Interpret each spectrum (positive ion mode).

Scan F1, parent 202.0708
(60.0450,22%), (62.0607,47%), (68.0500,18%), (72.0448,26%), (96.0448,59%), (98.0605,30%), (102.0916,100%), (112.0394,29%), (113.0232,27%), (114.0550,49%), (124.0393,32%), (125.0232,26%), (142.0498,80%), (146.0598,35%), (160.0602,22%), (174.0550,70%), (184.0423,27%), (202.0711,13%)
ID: Composition C8H12NO5+; not identified further. RT = 0.4 min.
Ranked candidates: CC(=O)NC1C(=O)OC(CO)C(O)C1O as [M+H-H2O]+ 28%; CC(=O)NC1=CC(O)C(CO)OC1=O as [M+H]+ 12%; CC(=O)NC1C2OCC(O2)C2OC12O as [M+H]+ 5%; not listed 55%

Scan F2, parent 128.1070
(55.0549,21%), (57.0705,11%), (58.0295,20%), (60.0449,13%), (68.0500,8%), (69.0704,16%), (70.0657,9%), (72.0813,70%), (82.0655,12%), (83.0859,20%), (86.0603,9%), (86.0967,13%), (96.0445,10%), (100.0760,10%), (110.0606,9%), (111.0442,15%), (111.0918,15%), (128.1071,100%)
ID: Composition C7H14NO+; not identified further. RT = 0.4 min

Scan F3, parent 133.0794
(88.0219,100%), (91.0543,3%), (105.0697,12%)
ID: Ion C5H13N2S+, likely [M+H]+ of C5H12N2S; structure open. Likely class: Thioureas. RT = 0.2 min.
Ranked candidates for C5H12N2S [M+H]+: Tetramethylthiourea, CN(C)C(=S)N(C)C 49%; not listed 51%

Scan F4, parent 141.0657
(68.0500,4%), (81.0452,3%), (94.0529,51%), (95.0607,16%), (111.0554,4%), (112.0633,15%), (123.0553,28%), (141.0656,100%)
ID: Ion C6H9N2O2+, likely [M+H]+ of C6H8N2O2; structure open. RT = 0.4 min

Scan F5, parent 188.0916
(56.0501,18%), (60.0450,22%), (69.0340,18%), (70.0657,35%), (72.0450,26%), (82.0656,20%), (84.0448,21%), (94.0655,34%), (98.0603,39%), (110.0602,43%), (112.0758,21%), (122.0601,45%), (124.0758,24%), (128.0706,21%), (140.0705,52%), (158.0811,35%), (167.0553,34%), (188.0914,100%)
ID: Composition C8H14NO4+; not identified further. RT = 0.3 min

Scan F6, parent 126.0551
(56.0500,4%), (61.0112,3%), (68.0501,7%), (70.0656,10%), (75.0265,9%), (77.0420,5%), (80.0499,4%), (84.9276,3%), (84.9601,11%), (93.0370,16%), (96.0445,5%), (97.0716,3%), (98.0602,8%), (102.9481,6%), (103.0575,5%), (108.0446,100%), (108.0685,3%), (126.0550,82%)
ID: Ion C6H8NO2+, likely [M+H]+ of C6H7NO2; structure open. RT = 0.2 min

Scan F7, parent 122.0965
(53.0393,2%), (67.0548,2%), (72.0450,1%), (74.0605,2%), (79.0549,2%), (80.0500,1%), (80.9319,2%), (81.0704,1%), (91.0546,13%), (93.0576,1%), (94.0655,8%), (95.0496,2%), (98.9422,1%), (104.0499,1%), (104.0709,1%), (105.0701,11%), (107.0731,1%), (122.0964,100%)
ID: Ion C8H12N+, likely [M+H]+ of C8H11N; structure open. RT = 0.3 min.
Ranked candidates for C8H11N [M+H]+: 2-Ethylaniline, CCc1ccccc1N 14%; not listed 86%

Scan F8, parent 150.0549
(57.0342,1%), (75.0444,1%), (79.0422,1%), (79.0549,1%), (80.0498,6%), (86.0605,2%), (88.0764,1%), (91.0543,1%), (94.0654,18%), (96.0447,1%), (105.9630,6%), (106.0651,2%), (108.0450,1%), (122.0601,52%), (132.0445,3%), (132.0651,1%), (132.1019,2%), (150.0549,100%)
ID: Composition C8H8NO2+; not identified further. RT = 0.3 min

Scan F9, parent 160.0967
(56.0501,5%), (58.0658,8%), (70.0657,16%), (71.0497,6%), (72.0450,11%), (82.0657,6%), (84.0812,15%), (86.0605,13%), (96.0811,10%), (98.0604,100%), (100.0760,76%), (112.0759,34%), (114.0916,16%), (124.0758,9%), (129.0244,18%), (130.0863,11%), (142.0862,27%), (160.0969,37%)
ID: Composition C7H14NO3+; not identified further. RT = 0.4 min

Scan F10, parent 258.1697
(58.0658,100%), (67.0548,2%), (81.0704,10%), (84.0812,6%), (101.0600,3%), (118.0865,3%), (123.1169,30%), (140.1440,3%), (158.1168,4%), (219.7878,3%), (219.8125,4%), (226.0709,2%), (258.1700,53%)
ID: Ion C13H24NO4+, likely [M+H]+ of C13H23NO4; structure open. RT = 0.4 min.
Ranked candidates for C13H23NO4 [M+H]+: 4-oxo-4-(2,2,6,6-tetramethylpiperidin-4-yl)oxybutanoic acid, CC1(C)CC(OC(=O)CCC(=O)O)CC(C)(C)N1 39%; COC(=O)CC(=O)OC1CC(C)(C)NC(C)(C)C1 7%; not listed 54%

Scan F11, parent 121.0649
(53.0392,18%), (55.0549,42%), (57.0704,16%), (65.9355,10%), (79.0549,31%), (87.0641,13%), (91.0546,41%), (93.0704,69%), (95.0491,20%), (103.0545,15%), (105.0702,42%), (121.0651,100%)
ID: Composition C8H9O+; not identified further. Likely class: Benzene and substituted derivatives. RT = 0.2 min

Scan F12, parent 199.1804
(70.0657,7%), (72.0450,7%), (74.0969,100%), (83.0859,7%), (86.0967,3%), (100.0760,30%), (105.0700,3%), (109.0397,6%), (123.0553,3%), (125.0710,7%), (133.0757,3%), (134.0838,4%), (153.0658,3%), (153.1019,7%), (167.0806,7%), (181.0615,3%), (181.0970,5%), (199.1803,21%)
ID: Ion C11H23N2O+, likely [M+H]+ of C11H22N2O; structure open. Likely class: Organic carbonic acids and derivatives. RT = 0.4 min.
Ranked candidates for C11H22N2O [M+H]+: 3-cyclohexyl-1,1-diethylurea, CCN(CC)C(=O)NC1CCCCC1 39%; 3-(cyclopentylmethyl)-1,1-diethylurea, CCN(CC)C(=O)NCC1CCCC1 3%; not listed 58%

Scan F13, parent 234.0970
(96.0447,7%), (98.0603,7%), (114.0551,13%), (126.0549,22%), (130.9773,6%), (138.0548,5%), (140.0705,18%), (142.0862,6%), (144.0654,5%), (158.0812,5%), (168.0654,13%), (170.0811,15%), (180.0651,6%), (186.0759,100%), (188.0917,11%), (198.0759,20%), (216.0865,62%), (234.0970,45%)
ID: Composition C9H16NO6+; not identified further. RT = 0.3 min.
Ranked candidates for C9H17NO7 [M+H-H2O]+: CC(NC(C=O)C(O)C(O)C(O)CO)C(=O)O 27%; not listed 73%

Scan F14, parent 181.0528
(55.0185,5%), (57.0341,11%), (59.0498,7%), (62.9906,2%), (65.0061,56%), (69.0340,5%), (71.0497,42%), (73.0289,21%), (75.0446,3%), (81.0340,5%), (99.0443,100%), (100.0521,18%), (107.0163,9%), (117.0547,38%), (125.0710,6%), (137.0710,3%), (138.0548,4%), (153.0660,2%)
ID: Ion C6H13O4S+, likely [M+H]+ of C6H12O4S; structure open. RT = 0.3 min

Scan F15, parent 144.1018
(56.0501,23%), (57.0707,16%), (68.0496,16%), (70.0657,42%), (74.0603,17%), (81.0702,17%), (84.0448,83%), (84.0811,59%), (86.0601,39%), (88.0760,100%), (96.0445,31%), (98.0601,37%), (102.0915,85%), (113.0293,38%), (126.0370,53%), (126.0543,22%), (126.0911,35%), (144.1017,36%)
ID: Composition C7H14NO2+; not identified further. RT = 0.5 min

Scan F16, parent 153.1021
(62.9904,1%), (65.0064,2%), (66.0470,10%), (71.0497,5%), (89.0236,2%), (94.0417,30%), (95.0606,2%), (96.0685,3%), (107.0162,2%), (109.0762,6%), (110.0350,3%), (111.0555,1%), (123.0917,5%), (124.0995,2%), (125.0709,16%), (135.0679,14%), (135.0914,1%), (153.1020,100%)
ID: Tentative composition C8H13N2O+. RT = 0.3 min

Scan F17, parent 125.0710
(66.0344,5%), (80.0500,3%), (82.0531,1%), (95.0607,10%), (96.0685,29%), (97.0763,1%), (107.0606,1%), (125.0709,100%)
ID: Composition C6H9N2O+; not identified further. RT = 0.5 min

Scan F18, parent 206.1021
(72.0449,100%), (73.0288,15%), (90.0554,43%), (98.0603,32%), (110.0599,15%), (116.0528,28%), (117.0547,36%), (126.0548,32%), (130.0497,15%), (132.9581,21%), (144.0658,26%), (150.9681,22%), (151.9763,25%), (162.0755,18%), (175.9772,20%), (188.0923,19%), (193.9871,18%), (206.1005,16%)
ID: Composition C8H16NO5+; not identified further. RT = 0.3 min

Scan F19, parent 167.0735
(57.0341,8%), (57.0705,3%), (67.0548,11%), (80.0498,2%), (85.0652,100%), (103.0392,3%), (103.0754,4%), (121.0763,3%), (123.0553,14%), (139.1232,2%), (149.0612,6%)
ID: Ion C6H15O3S+, likely [M+H]+ of C6H14O3S; structure open. RT = 0.3 min.
Ranked candidates for C6H14O3S [M+H]+: C[S+]([O-])CCC(O)CCO (in silico) 15%; CC(O)C(O)CC[S+](C)[O-] (in silico) 6%; not listed 79%

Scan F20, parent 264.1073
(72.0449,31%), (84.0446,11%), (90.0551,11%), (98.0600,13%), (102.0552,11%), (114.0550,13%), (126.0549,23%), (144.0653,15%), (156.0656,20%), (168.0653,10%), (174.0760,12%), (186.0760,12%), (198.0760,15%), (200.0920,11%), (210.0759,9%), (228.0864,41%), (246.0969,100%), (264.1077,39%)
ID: Composition C10H18NO7+; not identified further. RT = 0.3 min

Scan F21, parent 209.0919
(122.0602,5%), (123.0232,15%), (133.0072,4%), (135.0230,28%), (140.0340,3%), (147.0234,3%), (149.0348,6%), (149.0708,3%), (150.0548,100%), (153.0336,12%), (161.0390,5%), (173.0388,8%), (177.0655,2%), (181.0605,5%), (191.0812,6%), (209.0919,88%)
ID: Composition C10H13N2O3+; not identified further. RT = 0.5 min

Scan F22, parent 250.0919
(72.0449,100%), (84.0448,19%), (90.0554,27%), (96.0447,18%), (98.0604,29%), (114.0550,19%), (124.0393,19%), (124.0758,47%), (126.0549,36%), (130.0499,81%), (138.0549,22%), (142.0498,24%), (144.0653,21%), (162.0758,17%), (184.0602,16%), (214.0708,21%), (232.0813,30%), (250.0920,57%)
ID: Composition C9H16NO7+; not identified further. RT = 0.3 min

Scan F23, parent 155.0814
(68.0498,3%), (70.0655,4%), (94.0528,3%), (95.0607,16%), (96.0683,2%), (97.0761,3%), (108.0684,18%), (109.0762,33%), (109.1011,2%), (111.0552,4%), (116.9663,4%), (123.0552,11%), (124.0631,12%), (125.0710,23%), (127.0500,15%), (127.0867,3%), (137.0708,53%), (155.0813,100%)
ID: Composition C7H11N2O2+; not identified further. Likely class: Diazines. RT = 0.4 min

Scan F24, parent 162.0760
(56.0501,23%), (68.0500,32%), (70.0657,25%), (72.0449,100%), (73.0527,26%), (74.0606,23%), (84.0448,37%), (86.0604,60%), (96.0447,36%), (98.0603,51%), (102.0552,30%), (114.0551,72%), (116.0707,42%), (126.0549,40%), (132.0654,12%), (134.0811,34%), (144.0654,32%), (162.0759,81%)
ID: Composition C6H12NO4+; not identified further. RT = 0.3 min

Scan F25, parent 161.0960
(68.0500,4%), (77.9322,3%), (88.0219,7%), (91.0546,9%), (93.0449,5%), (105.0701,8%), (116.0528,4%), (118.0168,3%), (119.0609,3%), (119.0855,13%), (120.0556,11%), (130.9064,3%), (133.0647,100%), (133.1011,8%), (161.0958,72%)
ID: Composition C11H13O+; not identified further. RT = 0.1 min.
Ranked candidates for C11H14O2 [M+H-H2O]+: 3-(4-ethylphenyl)propanoic Acid, CCc1ccc(CCC(=O)O)cc1 12%; Ethyl 3-phenylpropionate, CCOC(=O)CCc1ccccc1 6%; not listed 82%

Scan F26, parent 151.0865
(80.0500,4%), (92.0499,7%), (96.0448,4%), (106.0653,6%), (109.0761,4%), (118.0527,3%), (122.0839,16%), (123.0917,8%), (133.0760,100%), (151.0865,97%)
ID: Composition C8H11N2O+; not identified further. RT = 0.4 min

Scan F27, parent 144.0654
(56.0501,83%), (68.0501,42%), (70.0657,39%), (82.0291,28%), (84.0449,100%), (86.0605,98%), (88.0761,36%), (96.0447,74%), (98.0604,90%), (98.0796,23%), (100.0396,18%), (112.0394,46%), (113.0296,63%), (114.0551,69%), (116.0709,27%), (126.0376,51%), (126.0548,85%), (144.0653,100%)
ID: Composition C6H10NO3+; not identified further. Co-elutes with F22, which gives this ion as a fragment: possibly formed in the source. RT = 0.3 min

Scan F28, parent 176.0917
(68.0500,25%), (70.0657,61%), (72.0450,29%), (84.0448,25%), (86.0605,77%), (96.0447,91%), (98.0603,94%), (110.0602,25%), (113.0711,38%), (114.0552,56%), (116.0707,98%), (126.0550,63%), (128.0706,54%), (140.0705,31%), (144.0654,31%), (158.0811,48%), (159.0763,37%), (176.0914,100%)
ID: Composition C7H14NO4+; not identified further. RT = 0.3 min

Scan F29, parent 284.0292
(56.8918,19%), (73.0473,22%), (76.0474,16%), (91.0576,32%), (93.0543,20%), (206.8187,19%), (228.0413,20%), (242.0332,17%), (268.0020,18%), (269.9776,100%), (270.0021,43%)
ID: No confident match or formula. RT = 0.1 min

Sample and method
Sample origin: Streptomyces sp.
Mass spectrometer: Q Exactive HF
Study: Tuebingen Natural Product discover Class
